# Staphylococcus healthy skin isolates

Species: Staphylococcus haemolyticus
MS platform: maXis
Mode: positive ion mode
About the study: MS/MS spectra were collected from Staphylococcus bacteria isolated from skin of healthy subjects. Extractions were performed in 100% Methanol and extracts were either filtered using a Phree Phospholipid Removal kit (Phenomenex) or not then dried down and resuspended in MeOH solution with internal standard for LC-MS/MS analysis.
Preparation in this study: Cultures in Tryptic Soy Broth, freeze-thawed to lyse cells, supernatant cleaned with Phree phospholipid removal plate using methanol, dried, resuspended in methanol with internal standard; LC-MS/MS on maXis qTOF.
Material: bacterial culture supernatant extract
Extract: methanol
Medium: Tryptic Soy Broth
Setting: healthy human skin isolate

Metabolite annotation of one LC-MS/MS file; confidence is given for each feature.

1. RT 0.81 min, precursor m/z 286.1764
116.0710  100 C5H10NO2+
117.0741  4
143.1186  17 C7H15N2O+
171.1131  24 C8H15N2O2+
286.1757  18 precursor
Interpretation: Ion C13H24N3O4+, likely [M+H]+ of C13H23N3O4; structure open. Class: Carboxylic acids and derivatives.
Chance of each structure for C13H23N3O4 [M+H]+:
Gly-Leu-Pro, CC(C)CC(NC(=O)CN)C(=O)N1CCCC1C(=O)O: 0.14
Ala-Val-Pro, CC(N)C(=O)NC(C(=O)N1CCCC1C(=O)O)C(C)C: 0.09
Gly-Ile-Pro, CCC(C)C(NC(=O)CN)C(=O)N1CCCC1C(=O)O: 0.06
CC(C)CC(N)C(=O)NCC(=O)N1CCCC1C(=O)O: 0.06
Val-Ala-Pro, CC(NC(=O)C(N)C(C)C)C(=O)N1CCCC1C(=O)O: 0.03
not listed: 0.62

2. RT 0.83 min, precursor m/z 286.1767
116.0716  100 C5H10NO2+
117.0752  5
143.1200  16
171.1146  25 C8H15N2O2+
213.1593  4
286.1765  13 precursor
Interpretation: Ion C13H24N3O4+, likely [M+H]+ of C13H23N3O4; structure open. Class: Carboxylic acids and derivatives.
Chance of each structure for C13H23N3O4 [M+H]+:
Gly-Leu-Pro, CC(C)CC(NC(=O)CN)C(=O)N1CCCC1C(=O)O: 0.14
Ala-Val-Pro, CC(N)C(=O)NC(C(=O)N1CCCC1C(=O)O)C(C)C: 0.09
Gly-Ile-Pro, CCC(C)C(NC(=O)CN)C(=O)N1CCCC1C(=O)O: 0.06
CC(C)CC(N)C(=O)NCC(=O)N1CCCC1C(=O)O: 0.06
Val-Ala-Pro, CC(NC(=O)C(N)C(C)C)C(=O)N1CCCC1C(=O)O: 0.03
not listed: 0.62

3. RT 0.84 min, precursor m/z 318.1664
86.0963  25 C5H12N+
102.0561  11 C4H8NO2+
110.0737  8
116.0713  16 C5H10NO2+
118.0838  5
132.0999  7 C6H14NO2+
141.0652  8 C6H9N2O2+
159.0788  14
161.0934  5 C6H13N2O3+
170.0470  5
173.1283  63 C8H17N2O2+
185.0870  5
187.0710  58 C7H11N2O4+
187.1099  11
187.1468  6
188.0725  9
189.1186  7
197.1278  8 C10H17N2O2+
201.0879  10 C8H13N2O4+
201.1242  89 C9H17N2O3+
203.1018  39 C8H15N2O4+
204.0966  6 C7H14N3O4+
205.0829  48 C7H13N2O5+
215.1396  10 C10H19N2O3+
216.1385  6
228.1234  5 C11H18NO4+
229.1201  100
230.1256  6
231.1222  5
243.1314  5 C11H19N2O4+
300.1588  15
301.1567  5
302.1731  18
303.0995  5
316.1876  48
318.1648  84 precursor
Interpretation: Ion C13H24N3O6+, likely [M+H]+ of C13H23N3O6; structure open.

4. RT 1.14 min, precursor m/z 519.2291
102.0534  12
148.0625  8
187.0714  5 C7H11N2O4+
188.0770  8
197.1258  22 C5H17N4O4+
199.1070  5 C9H15N2O3+
201.1229  8 C9H17N2O3+
205.0941  8 C6H13N4O4+
213.0853  6 C9H13N2O4+
215.1409  33
225.1207  7
227.0974  5 C5H15N4O6+
241.0808  15 C10H13N2O5+
243.1282  8 C6H19N4O6+
244.1307  56
247.1309  8
255.0967  5 C11H15N2O5+
259.0909  27
277.1037  44
279.1474  6
300.1464  5 C14H22NO6+
302.1360  7 C12H20N3O6+
303.1348  23
318.1682  13
354.1660  15 C16H24N3O6+
372.1299  5 C16H22NO9+
372.1779  19 C16H26N3O7+
373.1719  5 C15H25N4O7+
403.2289  5
444.2480  5
483.2090  6 C21H31N4O9+
501.2151  7 C21H33N4O10+
516.2419  9
516.3190  8
517.2704  5
519.2298  100 precursor
Interpretation: Ion C21H35N4O11+, likely [M+H]+ of C21H34N4O11; structure open. Class: Polypeptides.

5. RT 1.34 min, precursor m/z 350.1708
86.1004  3
101.0658  3
110.0756  9
116.0712  100 C5H10NO2+
117.0741  6
118.0741  4
120.0839  4
136.0757  26 C8H10NO+
157.0976  8 C7H13N2O2+
171.0897  3
190.0568  4
205.1042  11
207.1133  35 C11H15N2O2+
208.1182  7
217.0816  3
218.0552  3
227.1065  3
229.1155  4 C10H17N2O4+
233.0969  8
234.1013  8 C15H12N3+
235.1065  37 C12H15N2O3+
236.1132  6
240.1289  5
244.1321  14 C15H18NO2+
249.1676  4
279.1344  4 C14H19N2O4+
310.1407  3
323.1032  4
330.1703  3
348.1756  8
350.1718  17 precursor
Interpretation: Ion C17H24N3O5+, likely [M+H]+ of C17H23N3O5; structure open.
Chance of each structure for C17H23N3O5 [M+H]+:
Tyr-Ala-Pro, CC(NC(=O)C(N)Cc1ccc(O)cc1)C(=O)N1CCCC1C(=O)O: 0.24
Ala-Tyr-Pro, CC(N)C(=O)NC(Cc1ccc(O)cc1)C(=O)N1CCCC1C(=O)O: 0.04
not listed: 0.72

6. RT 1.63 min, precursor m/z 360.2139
86.0971  16 C5H12N+
110.0693  7 C5H8N3+
114.0951  4
116.0716  30 C5H10NO2+
129.1023  9 C6H13N2O+
133.0612  4 C4H9N2O3+
156.0775  6 C6H10N3O2+
166.0615  5 C7H8N3O2+
175.0862  7 C10H11N2O+
176.1194  6
181.0618  7 C8H9N2O3+
186.1221  4
188.0693  4
197.1265  5 C10H17N2O2+
199.1074  5 C9H15N2O3+
199.1793  67 C11H23N2O+
200.1869  7
215.1376  5 C10H19N2O3+
226.1139  7
227.1047  5
227.1756  100 C12H23N2O2+
228.1768  15
229.1585  5
231.0919  5
235.1148  8 C10H19O6+
243.1096  4
244.1300  7
246.1271  4
247.1338  23 C15H19O3+
273.1555  5
311.1281  6
311.2108  4
315.1252  5
338.1589  5
358.1997  12
360.2166  38 precursor
Interpretation: Ion C16H30N3O6+, likely [M+H]+ of C16H29N3O6; structure open.
Chance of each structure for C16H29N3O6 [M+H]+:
Leu-Leu-Asp, CC(C)CC(N)C(=O)NC(CC(C)C)C(=O)NC(CC(=O)O)C(=O)O: 0.11
Ile-Ile-Asp, CCC(C)C(N)C(=O)NC(C(=O)NC(CC(=O)O)C(=O)O)C(C)CC: 0.10
Leu-Ile-Asp, CCC(C)C(NC(=O)C(N)CC(C)C)C(=O)NC(CC(=O)O)C(=O)O: 0.10
Ile-Leu-Asp, CCC(C)C(N)C(=O)NC(CC(C)C)C(=O)NC(CC(=O)O)C(=O)O: 0.10
not listed: 0.59

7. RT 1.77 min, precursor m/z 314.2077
86.0928  4
87.1011  3
104.0552  3
110.0696  5 C5H8N3+
113.0907  2
116.0665  11
145.0967  2 C6H13N2O2+
150.0760  2
152.0806  2 C7H10N3O+
158.0951  3 C11H12N+
162.0836  3
169.1329  26 C9H17N2O+
170.1377  3
173.1293  2 C8H17N2O2+
197.1279  31 C10H17N2O2+
198.1297  5
199.1626  3
201.1173  3
205.1069  2
207.0764  2
215.1379  54 C10H19N2O3+
216.1423  6
217.1552  5 C10H21N2O3+
226.1479  4
244.1272  3 C10H18N3O4+
244.1599  4
246.1808  2
251.0959  3
255.0134  3
264.1765  2
272.1762  2
294.1496  2
296.1610  2
298.1167  3
312.1439  2
314.2068  100 precursor
Interpretation: Ion C15H28N3O4+, likely [M+H]+ of C15H27N3O4; structure open.
Chance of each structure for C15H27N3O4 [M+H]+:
Pro-Val-Val, CC(C)C(NC(=O)C(NC(=O)C1CCCN1)C(C)C)C(=O)O: 0.52
Val-Pro-Val, CC(C)C(N)C(=O)N1CCCC1C(=O)NC(C(=O)O)C(C)C: 0.05
not listed: 0.43

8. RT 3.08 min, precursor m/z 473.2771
86.0959  9 C5H12N+
116.0706  21 C5H10NO2+
120.0812  4 C8H10N+
169.1326  7 C9H17N2O+
183.1494  26 C10H19N2O+
185.1691  4
197.1319  7 C15H17+
199.1825  3
211.1473  31 C16H19+
217.1339  24 C13H17N2O+
219.1501  11 C13H19N2O+
229.0934  4 C8H13N4O4+
229.1562  100
230.1617  11
231.1625  11
244.1275  9 C10H18N3O4+
244.1617  3
245.1306  23
245.1870  6
247.1480  9 C19H19+
257.1470  4
263.1392  15 C14H19N2O3+
264.1428  4
279.1762  4 C20H23O+
328.2021  4
328.2235  3
342.1903  10
342.2386  4
343.1881  5
343.2403  4
358.2180  9
360.2289  9 C20H30N3O3+
376.2236  11 C20H30N3O4+
409.2994  3
427.2899  3
473.2788  86 precursor
Interpretation: Ion C25H37N4O5+, likely [M+H]+ of C25H36N4O5; structure open. Class: Polypeptides.
Chance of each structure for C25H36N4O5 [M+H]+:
CCC(C)C(NC(=O)C1CCCN1C(=O)C(Cc1ccccc1)NC(=O)C1CCCN1)C(=O)O (in silico): 0.11
CC(C)CC(NC(=O)C1CCCN1C(=O)C(Cc1ccccc1)NC(=O)C1CCCN1)C(=O)O (in silico): 0.06
not listed: 0.83

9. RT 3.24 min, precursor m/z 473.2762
110.0729  5
116.0732  11
133.0627  3
165.0983  3
169.0977  4 C8H13N2O2+
173.1293  4
181.1343  6 C10H17N2O+
183.1526  6
193.1006  3
197.1367  5
209.1314  9 C16H17+
211.1451  3
215.0974  3
215.1410  15
217.1330  8 C13H17N2O+
219.1459  3
225.1289  4
229.1561  100
230.1585  16
245.1290  12 C14H17N2O2+
247.1524  4
310.1803  9 C20H24NO2+
326.2021  5
423.2618  29 C21H35N4O5+
424.2686  12
471.2614  6
473.2756  51 precursor
Interpretation: Ion C25H37N4O5+, likely [M+H]+ of C25H36N4O5; structure open. Class: Polypeptides.
Chance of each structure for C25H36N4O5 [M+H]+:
CCC(C)C(NC(=O)C1CCCN1C(=O)C(Cc1ccccc1)NC(=O)C1CCCN1)C(=O)O (in silico): 0.06
CC(C)CC(NC(=O)C1CCCN1C(=O)C(Cc1ccccc1)NC(=O)C1CCCN1)C(=O)O (in silico): 0.03
CCC(C)C(NC(=O)C1CCCN1C(=O)C1CCCN1C(=O)C(N)Cc1ccccc1)C(=O)O (in silico): 0.03
not listed: 0.88

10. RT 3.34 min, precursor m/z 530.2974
116.0503  3
116.0720  6 C5H10NO2+
120.0769  7 C3H10N3O2+
127.0880  10 C6H11N2O+
155.0815  6 C7H11N2O2+
156.0898  4
183.1537  5
185.1308  8 C14H17+
185.1567  3
211.1479  5 C16H19+
224.1352  3
229.1556  100 C11H21N2O3+
230.1593  15
244.1311  4
279.1451  3
284.1415  8
284.1990  7
298.1960  3
298.2226  3
302.1523  9 C16H20N3O3+
341.1847  5
344.2536  4
376.2227  10
397.2812  4
399.1983  4
411.3043  5 C26H39N2O2+
419.1881  3
528.2872  5
528.3782  6
530.2979  64 precursor
Interpretation: Ion C27H40N5O6+, likely [M+H]+ of C27H39N5O6; structure open. Class: Polypeptides.
Chance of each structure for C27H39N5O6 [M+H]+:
CCC(C)C(NC(=O)C1CCCN1C(=O)C(Cc1ccccc1)NC(=O)C1CCCN1C(=O)CN)C(=O)O: 0.45
CC(C)CC(NC(=O)C1CCCN1C(=O)C(Cc1ccccc1)NC(=O)C1CCCN1C(=O)CN)C(=O)O: 0.14
not listed: 0.41

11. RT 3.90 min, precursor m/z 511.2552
227.1183  39 C14H15N2O+
228.1239  5
229.1531  23 C11H21N2O3+
230.1569  5
245.1168  10 C15H17O3+
255.1131  100 C15H15N2O2+
256.1159  15
283.1081  77 C16H15N2O3+
284.1117  11
380.1612  30
381.1598  8 C25H21N2O2+
493.2480  3
511.2559  5 precursor
Interpretation: Ion C27H35N4O6+, likely [M+H]+ of C27H34N4O6; structure open.

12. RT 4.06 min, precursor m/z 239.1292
105.0337  64 C7H5O+
106.0406  10
163.0761  100 C10H11O2+
164.0616  14
164.0801  21
165.0874  6
Interpretation: Ion C13H19O4+, likely [M+H]+ of C13H18O4; structure open. Class: Benzene and substituted derivatives.
Chance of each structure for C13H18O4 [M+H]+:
1-(2-hydroxypropoxy)propan-2-yl benzoate, CC(O)COCC(C)OC(=O)c1ccccc1: 0.30
3-(3-hydroxypropoxy)propyl benzoate, O=C(OCCCOCCCO)c1ccccc1: 0.12
2-(2-hydroxypropoxy)propyl benzoate, CC(O)COC(C)COC(=O)c1ccccc1: 0.06
1-(1-hydroxypropan-2-yloxy)propan-2-yl benzoate, CC(CO)OCC(C)OC(=O)c1ccccc1: 0.06
2-(1-hydroxypropan-2-yloxy)propyl benzoate, CC(CO)OC(C)COC(=O)c1ccccc1: 0.03
not listed: 0.43

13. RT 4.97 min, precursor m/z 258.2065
86.0981  28 C5H12N+
127.1127  12 C8H15O+
128.1198  5
132.0821  9 C9H10N+
132.1036  100 C6H14NO2+
133.1016  3
189.0413  4
212.2030  28 C13H26NO+
213.2048  6
222.1306  5
239.2549  3
240.1940  11 C14H26NO2+
241.1910  5
251.1169  5
258.2045  44 precursor
Interpretation: Ion C14H28NO3+, likely [M+H]+ of C14H27NO3; structure open. Class: Carboxylic acids and derivatives.
Chance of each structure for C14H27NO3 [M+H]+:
Leu-C8:0, CCCCCCCC(=O)NC(CC(C)C)C(=O)O: 0.14
3-methyl-2-(octanoylamino)pentanoic acid, CCCCCCCC(=O)NC(C(=O)O)C(C)CC (in silico): 0.06
not listed: 0.80

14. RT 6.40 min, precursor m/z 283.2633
97.0635  8 C6H9O+
97.1028  10 C7H13+
109.0971  8
111.0830  9
111.1153  12 C8H15+
121.1056  14
123.1169  11 C9H15+
125.0840  8
129.0909  11 C7H13O2+
129.1278  8 C8H17O+
137.1292  8
139.0871  11
139.1140  9
149.1302  12
151.1526  13
153.1071  11
163.1494  8
165.1617  9 C12H21+
167.1200  9
167.1450  19
167.1872  8
172.1454  8
177.1626  17
181.1563  31 C12H21O+
191.1805  24
195.1697  16
199.1797  14
205.2012  16
223.2016  8
227.2127  12
247.1923  11
247.2399  72 C18H31+
248.2480  10
265.2511  100 C18H33O+
266.2561  9
283.2607  25 precursor
Interpretation: The ion is C18H35O2+.

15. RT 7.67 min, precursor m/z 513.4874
95.0879  7
96.0911  6
97.1034  5
103.0733  4 C5H11O2+
110.1105  5
111.0594  5
116.0738  4
117.0943  6
124.1202  4
125.1337  4
137.1348  5
139.1459  8
151.1482  6 C11H19+
153.1270  4 C10H17O+
165.1361  3
169.1776  4
177.1135  5
191.0789  5
221.2276  5 C16H29+
228.2311  4
239.2374  100 C16H31O+
240.2433  10
242.0211  3
255.2249  3
257.2046  11
257.2491  63 C16H33O2+
258.2529  7
266.8802  4
275.2638  6
299.2613  4
Interpretation: The ion is C32H65O4+.
